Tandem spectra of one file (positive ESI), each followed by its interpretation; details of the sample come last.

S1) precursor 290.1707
56.0493 = 0.03
57.0563 = 0.03
69.0693 = 0.10 [C5H9+]
70.0640 = 0.08
74.0584 = 0.04
86.0959 = 1.00 [C5H12N+]
87.1002 = 0.04
102.0546 = 0.05 [C4H8NO2+ (C8H16N2O3 lost)]
110.0726 = 0.02
120.0654 = 0.14 [C4H10NO3+ (C8H14N2O2 lost)]
141.1021 = 0.03
143.1199 = 0.03
146.0443 = 0.04
157.1348 = 0.03
159.0772 = 0.17 [C6H11N2O3+ (C6H13NO2 lost)]
160.0770 = 0.02
171.1108 = 0.04
177.0898 = 0.05
201.1005 = 0.02
229.0968 = 0.02
Annotation?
Likely formula C12H23N3O5 ([M+H]+, ion C12H24N3O5+). tR 5.0 min.
Candidates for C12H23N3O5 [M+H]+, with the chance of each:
Gly-Ile-Thr, CCC(C)C(NC(=O)CN)C(=O)NC(C(=O)O)C(C)O, p=0.07
Ile-Ala-Ser, CCC(C)C(N)C(=O)NC(C)C(=O)NC(CO)C(=O)O, p=0.06
Leu-Gly-Thr, CC(C)CC(N)C(=O)NCC(=O)NC(C(=O)O)C(C)O, p=0.05
Ile-Gly-Thr, CCC(C)C(N)C(=O)NCC(=O)NC(C(=O)O)C(C)O, p=0.05
CCC(C)C(N)C(=O)NCC(=O)NC(CCO)C(=O)O (in silico), p=0.04
none of these, p=0.73

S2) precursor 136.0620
65.0131 = 0.15 [C3HN2+ (C2H5N3 lost)]
70.0120 = 0.08
92.0247 = 0.06 [C4H2N3+ (CH4N2 lost)]
119.0357 = 0.17 [C5H3N4+ (NH3 lost)]
119.0456 = 0.06
120.0370 = 0.05
136.0615 = 1.00 [C5H6N5+ (precursor)]
Identity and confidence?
Ion formula C5H6N5+; adduct and structure open. tR 5.1 min.

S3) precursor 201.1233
60.0437 = 0.29 [C2H6NO+ (C7H11NO2 lost)]
72.0430 = 0.03
86.0959 = 1.00 [C5H12N+ (C4H5NO3 lost)]
87.0551 = 0.05 [C3H7N2O+ (C6H10O2 lost)]
87.0997 = 0.06
114.0915 = 0.07 [C6H12NO+ (C3H5NO2 lost)]
126.0924 = 0.05 [C7H12NO+ (C2H5NO2 lost)]
128.1072 = 0.08 [C7H14NO+ (C2H3NO2 lost)]
141.1032 = 0.02
153.1028 = 0.03
155.1176 = 0.04 [C8H15N2O+ (CH2O2 lost)]
156.1013 = 0.03
173.1287 = 0.13 [C8H17N2O2+ (CO lost)]
201.1239 = 0.05 [C9H17N2O3+ (precursor)]
Which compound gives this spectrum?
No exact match. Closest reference: Ser-Ile, CCC(C)C(NC(=O)C(N)CO)C(=O)O ([M+H]+ 219.1339), shifted by -18.0106 (-H2O). 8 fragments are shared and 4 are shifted. Ion formula C9H17N2O3+. The formula is firmer than the structure. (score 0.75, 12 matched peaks). tR 5.1 min.

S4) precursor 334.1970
56.0490 = 0.04
74.0593 = 0.19 [C3H8NO+]
86.0958 = 0.42 [C5H12N+]
101.0710 = 0.09 [C4H9N2O+]
120.0658 = 0.04 [C4H10NO3+]
142.1234 = 0.04 [C8H16NO+ (C6H12N2O5 lost)]
143.1182 = 0.03
169.1334 = 0.02
187.1444 = 1.00 [C9H19N2O2+ (C5H9NO4 lost)]
188.1474 = 0.08
215.1387 = 0.09 [C10H19N2O3+ (C4H9NO3 lost)]
233.1485 = 0.04
Annotation?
Likely formula C14H27N3O6 ([M+H]+, ion C14H28N3O6+). tR 5.1 min.
Candidates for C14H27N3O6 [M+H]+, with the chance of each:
Thr-Leu-Thr, CC(C)CC(NC(=O)C(N)C(C)O)C(=O)NC(C(=O)O)C(C)O, p=0.19
Thr-Ile-Thr, CCC(C)C(NC(=O)C(N)C(C)O)C(=O)NC(C(=O)O)C(C)O, p=0.11
none of these, p=0.70

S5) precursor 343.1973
69.0689 = 0.05
70.0644 = 1.00 [C4H8N+]
71.0677 = 0.03
72.0801 = 0.08 [C4H10N+]
84.0441 = 0.19 [C4H6NO+]
84.0802 = 0.11 [C5H10N+]
86.0959 = 0.13 [C5H12N+]
87.0989 = 0.03
102.0548 = 0.05 [C4H8NO2+]
110.0725 = 0.06
118.0861 = 0.06 [C5H12NO2+]
127.0869 = 0.04
129.1028 = 0.04
133.0600 = 0.04
155.0821 = 0.09 [C7H11N2O2+ (C8H16N2O3 lost)]
181.0974 = 0.19 [C9H13N2O2+ (C6H14N2O3 lost)]
185.0957 = 0.03
209.0907 = 0.14
211.1440 = 0.03
213.0909 = 0.03
215.1392 = 0.09 [C10H19N2O3+ (C5H8N2O2 lost)]
230.1137 = 0.28 [C9H16N3O4+ (C6H11NO lost)]
231.1168 = 0.03
Best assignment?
Likely formula C15H26N4O5 ([M+H]+, ion C15H27N4O5+). tR 5.4 min.

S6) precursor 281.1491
55.0537 = 0.20 [C4H7+]
56.0492 = 0.03 [C3H6N+]
57.0560 = 0.02
70.0643 = 0.14
72.0802 = 1.00 [C4H10N+]
73.0839 = 0.02
84.0807 = 0.12
86.0949 = 0.05
91.0544 = 0.02 [C7H7+ (C7H14N2O4 lost)]
95.0490 = 0.04 [C6H7O+ (C8H14N2O3 lost)]
110.0724 = 0.02
119.0493 = 0.04 [C8H7O+ (C6H14N2O3 lost)]
129.1017 = 0.03
136.0759 = 0.10 [C8H10NO+ (C6H11NO3 lost)]
147.1127 = 0.03
165.0549 = 0.10 [C9H9O3+ (C5H12N2O lost)]
182.0812 = 0.06 [C9H12NO3+ (C5H9NO lost)]
Annotation?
C14H20N2O4, [M+H]+: Val-Tyr or an isomer (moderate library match). CC(C)C(N)C(=O)NC(Cc1ccc(O)cc1)C(=O)O. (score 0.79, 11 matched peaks). tR 5.4 min.

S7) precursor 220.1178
56.0123 = 0.07
57.0690 = 0.09 [C4H9+ (C5H9NO5 lost)]
59.0490 = 0.07 [C3H7O+ (C6H11NO4 lost)]
60.0441 = 0.36
67.0535 = 0.06 [C5H7+ (C4H11NO5 lost)]
69.0706 = 0.04 [C5H9+ (C4H9NO5 lost)]
70.0280 = 0.15 [C3H4NO+ (C6H14O4 lost)]
70.0642 = 0.09
72.0437 = 0.27 [C3H6NO+ (C6H12O4 lost)]
73.0276 = 0.04 [C3H5O2+ (C6H13NO3 lost)]
81.0443 = 0.03
83.0484 = 0.03 [C5H7O+ (C4H11NO4 lost)]
84.0802 = 0.09
85.0636 = 0.06
86.0665 = 0.05
86.0960 = 0.20 [C5H12N+ (C4H6O5 lost)]
90.0547 = 1.00 [C3H8NO2+ (C6H10O3 lost)]
95.0490 = 0.07 [C6H7O+ (C3H11NO4 lost)]
98.0241 = 0.28 [C4H4NO2+ (C5H14O3 lost)]
99.0266 = 0.03
100.0379 = 0.08
103.0753 = 0.17 [C5H11O2+ (C4H7NO3 lost)]
110.0715 = 0.03
112.0748 = 0.04 [C6H10NO+ (C3H8O4 lost)]
113.0606 = 0.05 [C6H9O2+ (C3H9NO3 lost)]
116.0343 = 0.06 [C4H6NO3+ (C5H12O2 lost)]
124.0760 = 0.16 [C7H10NO+ (C2H8O4 lost)]
125.0788 = 0.03
132.1017 = 0.16
142.0857 = 0.11 [C7H12NO2+ (C2H6O3 lost)]
166.0890 = 0.03
173.1296 = 0.03
184.0981 = 0.07 [C9H14NO3+ (2 H2O lost)]
185.0989 = 0.03
202.1112 = 0.04
220.1171 = 0.04 [C9H18NO5+ (precursor)]
Which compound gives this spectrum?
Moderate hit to pantothenic acid, CC(C)(CO)C(O)C(=O)NCCC(=O)O; C9H17NO5 as [M+H]+. The formula is firmer than the structure. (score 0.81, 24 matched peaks). tR 5.4 min.

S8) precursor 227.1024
70.0645 = 1.00 [C4H8N+ (C6H7NO4 lost)]
71.0680 = 0.04
84.0438 = 0.45 [C4H6NO+ (C6H9NO3 lost)]
86.0961 = 0.04
116.0708 = 0.19 [C5H10NO2+ (C5H5NO2 lost)]
125.0716 = 0.03
181.0974 = 0.46 [C9H13N2O2+ (CH2O2 lost)]
182.1010 = 0.04
209.0924 = 0.34 [C10H13N2O3+ (H2O lost)]
210.0951 = 0.03
227.1022 = 0.03 [C10H15N2O4+ (precursor)]
Annotation?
Ion formula C10H15N2O4+; adduct and structure open. tR 5.5 min.

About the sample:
Organism: Pseudomonas aeruginosa
MS platform: timsTOF Pro
Preparation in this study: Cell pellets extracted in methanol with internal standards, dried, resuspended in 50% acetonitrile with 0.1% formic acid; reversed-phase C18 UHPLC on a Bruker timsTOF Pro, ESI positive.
Extract: methanol
Time: grown to OD600 about 2
Material: bacterial cell pellet
Method: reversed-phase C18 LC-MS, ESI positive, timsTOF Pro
Strain: isolate MHH17767
Medium: LB medium
Project: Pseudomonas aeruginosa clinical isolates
